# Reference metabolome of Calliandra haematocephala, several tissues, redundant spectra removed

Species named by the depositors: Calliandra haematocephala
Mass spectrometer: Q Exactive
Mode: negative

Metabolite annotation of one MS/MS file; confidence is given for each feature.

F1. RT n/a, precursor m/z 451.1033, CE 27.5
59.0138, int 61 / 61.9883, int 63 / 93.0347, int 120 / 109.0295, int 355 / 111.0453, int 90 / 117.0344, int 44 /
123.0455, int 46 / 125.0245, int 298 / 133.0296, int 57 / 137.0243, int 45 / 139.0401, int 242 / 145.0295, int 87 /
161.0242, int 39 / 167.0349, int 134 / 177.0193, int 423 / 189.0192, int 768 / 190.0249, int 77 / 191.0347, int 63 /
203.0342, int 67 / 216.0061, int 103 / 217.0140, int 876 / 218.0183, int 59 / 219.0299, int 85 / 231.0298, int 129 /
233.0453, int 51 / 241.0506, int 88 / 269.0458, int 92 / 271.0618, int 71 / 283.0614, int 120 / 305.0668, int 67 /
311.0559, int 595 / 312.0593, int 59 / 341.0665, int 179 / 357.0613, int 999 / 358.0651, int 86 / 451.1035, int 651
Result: C24H19O9-; most likely C24H20O9 as [M-H]-. No structure assigned. Class: Flavonoids.
Chance of each structure for C24H20O9 [M-H]-: Cinchonain-Ib, O=C1CC(c2ccc(O)c(O)c2)c2c(cc(O)c3c2OC(c2ccc(O)c(O)c2)C(O)C3)O1, p=0.06 | O=C1CC(c2ccc(O)cc2)c2c(cc(O)c3c2OC(c2cc(O)c(O)c(O)c2)C(O)C3)O1 (in silico), p=0.05 | O=C1CC(c2ccc(O)cc2)c2c(O)cc3c(c2O1)CC(O)C(c1cc(O)c(O)c(O)c1)O3 (in silico), p=0.03 | not listed, p=0.86
Fragment ions: m/z 59.0138 C2H3O2- | m/z 93.0347 C6H5O- | m/z 109.0295 C6H5O2- | m/z 111.0453 C6H7O2- | m/z 117.0344 C8H5O- | m/z 123.0455 C7H7O2- | m/z 125.0245 C6H5O3- | m/z 133.0296 C8H5O2- | m/z 137.0243 C7H5O3- | m/z 139.0401 C7H7O3- | m/z 145.0295 C9H5O2- | m/z 167.0349 C8H7O4- | m/z 177.0193 C9H5O4- | m/z 191.0347 C10H7O4- | m/z 219.0299 C11H7O5- | m/z 231.0298 C12H7O5- | m/z 233.0453 C12H9O5- | m/z 241.0506 C14H9O4- | m/z 269.0458 C15H9O5- (C9H10O4 lost) | m/z 271.0618 C15H11O5- (C9H8O4 lost) | m/z 283.0614 C16H11O5- (C8H8O4 lost) | m/z 305.0668 C15H13O7- (C9H6O2 lost) | m/z 311.0559 C17H11O6- (C7H8O3 lost) | m/z 341.0665 C18H13O7- (C6H6O2 lost) | m/z 357.0613 C18H13O8- (C6H6O lost) | m/z 451.1035 C24H19O9- precursor

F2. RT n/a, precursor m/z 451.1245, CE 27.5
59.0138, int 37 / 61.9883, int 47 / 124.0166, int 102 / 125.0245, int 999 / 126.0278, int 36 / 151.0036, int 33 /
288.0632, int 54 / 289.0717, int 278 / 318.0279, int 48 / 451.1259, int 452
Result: C21H23O11-; most likely C21H24O11 as [M-H]-. No structure assigned.
Fragment ions: m/z 124.0166 C6H4O3-• | m/z 125.0245 C6H5O3- | m/z 289.0717 C15H13O6- (C6H10O5 lost) | m/z 451.1259 C21H23O11- precursor

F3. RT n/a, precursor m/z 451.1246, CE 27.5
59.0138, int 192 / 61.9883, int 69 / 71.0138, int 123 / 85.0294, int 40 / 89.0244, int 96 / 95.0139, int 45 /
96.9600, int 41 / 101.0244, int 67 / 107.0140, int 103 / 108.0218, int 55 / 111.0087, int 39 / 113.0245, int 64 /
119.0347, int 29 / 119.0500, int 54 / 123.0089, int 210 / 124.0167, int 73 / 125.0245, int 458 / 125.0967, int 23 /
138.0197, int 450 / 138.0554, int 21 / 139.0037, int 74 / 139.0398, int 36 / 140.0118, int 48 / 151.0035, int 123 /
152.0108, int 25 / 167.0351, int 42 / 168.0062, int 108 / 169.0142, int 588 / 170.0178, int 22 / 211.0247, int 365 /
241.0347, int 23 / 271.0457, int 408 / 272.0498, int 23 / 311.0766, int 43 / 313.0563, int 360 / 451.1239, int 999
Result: The ion is C21H23O11-.
Fragment ions: m/z 59.0138 C2H3O2- | m/z 71.0138 C3H3O2- | m/z 85.0294 C4H5O2- | m/z 89.0244 C3H5O3- | m/z 95.0139 C5H3O2- | m/z 101.0244 C4H5O3- | m/z 111.0087 C5H3O3- | m/z 113.0245 C5H5O3- | m/z 119.0347 C4H7O4- | m/z 119.0500 C8H7O- | m/z 124.0167 C6H4O3-• | m/z 125.0245 C6H5O3- | m/z 139.0398 C7H7O3- | m/z 167.0351 C8H7O4- | m/z 168.0062 C7H4O5-• | m/z 169.0142 C7H5O5- | m/z 211.0247 C9H7O6- | m/z 271.0457 C11H11O8- (C10H12O3 lost) | m/z 313.0563 C13H13O9- (C8H10O2 lost) | m/z 451.1239 C21H23O11- precursor

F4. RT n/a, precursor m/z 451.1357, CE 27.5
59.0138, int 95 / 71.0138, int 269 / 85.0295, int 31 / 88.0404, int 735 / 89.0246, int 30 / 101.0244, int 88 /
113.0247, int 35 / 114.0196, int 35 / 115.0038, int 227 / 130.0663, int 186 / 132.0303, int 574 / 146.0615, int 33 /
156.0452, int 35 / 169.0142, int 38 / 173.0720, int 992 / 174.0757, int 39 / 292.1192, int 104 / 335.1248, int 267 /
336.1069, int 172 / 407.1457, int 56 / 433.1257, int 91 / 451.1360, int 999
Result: Level 3: related to the [M-H]- ion of Indole-3-acetyl-L-aspartic acid, O=C(O)CC(NC(=O)Cc1c[nH]c2ccccc12)C(=O)O, with +C6H10O5 (+162.0528 Da). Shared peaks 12, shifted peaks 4. Likely C20H24N2O10, observed as [M-H]-. The formula is firmer than the structure.
Fragment ions: m/z 59.0138 C2H3O2- | m/z 71.0138 C3H3O2- | m/z 88.0404 C3H6NO2- | m/z 114.0196 C4H4NO3- | m/z 115.0038 C4H3O4- | m/z 130.0663 C9H8N- | m/z 132.0303 C4H6NO4- | m/z 146.0615 C9H8NO- | m/z 156.0452 C10H6NO- | m/z 173.0720 C10H9N2O- | m/z 292.1192 C15H18NO5- (C5H5NO5 lost) | m/z 335.1248 C16H19N2O6- (C4H4O4 lost) | m/z 407.1457 C19H23N2O8- (CO2 lost) | m/z 433.1257 C20H21N2O9- (H2O lost) | m/z 451.1360 C20H23N2O10- precursor

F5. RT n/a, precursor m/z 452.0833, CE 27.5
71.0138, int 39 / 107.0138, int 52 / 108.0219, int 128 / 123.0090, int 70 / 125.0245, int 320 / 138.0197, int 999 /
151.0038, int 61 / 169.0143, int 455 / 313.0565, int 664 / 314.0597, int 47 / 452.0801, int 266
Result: The ion is C19H18NO12-.
Fragment ions: m/z 108.0219 C6H4O2-• | m/z 125.0245 C6H5O3- | m/z 138.0197 C6H4NO3- | m/z 169.0143 C7H5O5- | m/z 313.0565 C13H13O9- (C6H5NO3 lost) | m/z 452.0801 C19H18NO12- precursor

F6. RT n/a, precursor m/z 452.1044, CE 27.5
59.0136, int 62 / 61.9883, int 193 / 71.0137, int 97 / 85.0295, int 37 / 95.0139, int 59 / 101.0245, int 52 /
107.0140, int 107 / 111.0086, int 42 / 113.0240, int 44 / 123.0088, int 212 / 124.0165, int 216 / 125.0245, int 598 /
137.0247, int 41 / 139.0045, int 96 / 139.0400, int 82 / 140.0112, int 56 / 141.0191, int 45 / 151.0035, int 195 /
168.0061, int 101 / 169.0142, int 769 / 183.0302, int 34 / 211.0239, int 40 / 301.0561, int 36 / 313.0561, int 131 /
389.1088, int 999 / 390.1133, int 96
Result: Precursor ion composition C16H22NO14-; no structure assigned.
Fragment ions: m/z 59.0136 C2H3O2- | m/z 71.0137 C3H3O2- | m/z 95.0139 C5H3O2- | m/z 101.0245 C4H5O3- | m/z 111.0086 C5H3O3- | m/z 113.0240 C5H5O3- | m/z 124.0165 C6H4O3-• | m/z 125.0245 C6H5O3- | m/z 137.0247 C7H5O3- | m/z 139.0400 C7H7O3- | m/z 141.0191 C6H5O4- | m/z 168.0061 C7H4O5-• | m/z 169.0142 C7H5O5- | m/z 313.0561 C13H13O9- (C3H9NO5 lost)

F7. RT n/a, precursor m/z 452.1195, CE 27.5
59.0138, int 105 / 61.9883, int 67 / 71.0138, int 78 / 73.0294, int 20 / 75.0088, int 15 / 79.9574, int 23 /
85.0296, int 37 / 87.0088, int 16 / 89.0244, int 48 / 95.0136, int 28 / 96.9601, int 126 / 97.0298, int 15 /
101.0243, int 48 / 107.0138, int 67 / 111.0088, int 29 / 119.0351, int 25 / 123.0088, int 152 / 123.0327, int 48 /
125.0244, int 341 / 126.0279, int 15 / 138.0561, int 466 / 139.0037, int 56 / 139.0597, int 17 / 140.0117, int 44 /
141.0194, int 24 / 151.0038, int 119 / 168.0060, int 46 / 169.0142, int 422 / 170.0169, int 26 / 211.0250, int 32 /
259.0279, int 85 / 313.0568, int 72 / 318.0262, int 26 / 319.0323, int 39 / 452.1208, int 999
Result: The ion is C20H22NO11-. Class: Organooxygen compounds.
Fragment ions: m/z 59.0138 C2H3O2- | m/z 71.0138 C3H3O2- | m/z 73.0294 C3H5O2- | m/z 85.0296 C4H5O2- | m/z 89.0244 C3H5O3- | m/z 95.0136 C5H3O2- | m/z 101.0243 C4H5O3- | m/z 111.0088 C5H3O3- | m/z 119.0351 C4H7O4- | m/z 123.0327 C6H5NO2-• | m/z 125.0244 C6H5O3- | m/z 138.0561 C7H8NO2- | m/z 141.0194 C6H5O4- | m/z 169.0142 C7H5O5- | m/z 211.0250 C9H7O6- | m/z 313.0568 C13H13O9- (C7H9NO2 lost) | m/z 318.0262 C14H8NO8- (C6H14O3 lost) | m/z 452.1208 C20H22NO11- precursor

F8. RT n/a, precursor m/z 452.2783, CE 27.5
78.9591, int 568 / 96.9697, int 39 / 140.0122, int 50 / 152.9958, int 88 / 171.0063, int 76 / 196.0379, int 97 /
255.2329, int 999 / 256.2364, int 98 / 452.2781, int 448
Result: lysophosphatidylethanolamine; LPE 16:0; C21H44NO7P; [M-H]-.
Fragment ions: m/z 78.9591 O3P- | m/z 140.0122 C2H7NO4P- | m/z 152.9958 C3H6O5P- | m/z 171.0063 C3H8O6P- | m/z 196.0379 C5H11NO5P- | m/z 255.2329 C16H31O2- (C5H12NO5P lost) | m/z 452.2781 C21H43NO7P- precursor
